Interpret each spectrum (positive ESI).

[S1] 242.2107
96.079 (146, C6H10N+), 98.094 (999, C6H12N+), 109.100 (362, C8H13+), 124.110 (560, C8H14N+), 126.089 (149, C7H12NO+), 130.064 (202), 206.190 (445, C14H24N+ loss of 2 H2O), 207.175 (352, C14H23O+ loss of H2O + NH3), 224.201 (505, C14H26NO+ loss of H2O), 242.210 (379, C14H28NO2+ precursor)
Result: Ion C14H28NO2+, likely [M+H]+ of C14H27NO2; structure open. Retention 6.0 min.

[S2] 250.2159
95.047 (413, C6H7O+), 95.084 (842, C7H11+), 96.080 (999, C6H10N+), 97.063 (513, C6H9O+), 109.063 (272, C7H9O+), 122.095 (645, C8H12N+), 123.079 (548, C8H11O+), 130.063 (407), 221.190 (784, C15H25O+ loss of CH3N), 232.207 (356)
Result: Composition C16H28NO+; not identified further. Retention 6.1 min.

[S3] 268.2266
95.084 (273, C7H11+), 96.079 (999, C6H10N+), 97.082 (74), 122.095 (153, C8H12N+), 124.075 (60, C7H10NO+), 221.190 (55, C15H25O+ loss of CH5NO), 232.206 (60, C16H26N+ loss of 2 H2O), 250.217 (59, C16H28NO+ loss of H2O), 268.227 (87, C16H30NO2+ precursor)
Result: Composition C16H30NO2+; not identified further. Retention 6.1 min.

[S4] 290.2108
95.084 (374, C7H11+), 96.079 (999, C6H10N+), 98.095 (674, C6H12N+), 114.090 (496, C6H12NO+), 124.111 (335, C8H14N+), 131.084 (431, C10H11+), 221.189 (500, C15H25O+ loss of C3H3NO), 254.190 (388, C18H24N+ loss of 2 H2O), 272.201 (572, C18H26NO+ loss of H2O), 290.211 (305, C18H28NO2+ precursor)
Result: Ion C18H28NO2+, likely [M+H]+ of C18H27NO2; structure open. Retention 6.3 min.

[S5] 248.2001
96.079 (148, C6H10N+), 105.068 (173, C8H9+), 117.057 (155), 118.063 (147, C8H8N+), 120.080 (316, C8H10N+), 122.095 (999, C8H12N+), 130.064 (337, C9H8N+), 221.190 (134, C15H25O+ loss of HCN), 230.190 (227, C16H24N+ loss of H2O), 231.193 (149)
Result: Composition C16H26NO+; not identified further. Retention 6.4 min.

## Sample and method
Organism: Xenorhabdus
Instrument: impact
Preparation in this study: Bacterial culture extracts analysed by UPLC-HRMS on a Bruker impact QTOF instrument.
Study: Xenorhabdus Photorhabdus GoetheUni
Keywords: Xenorhabdus, Photorhabus
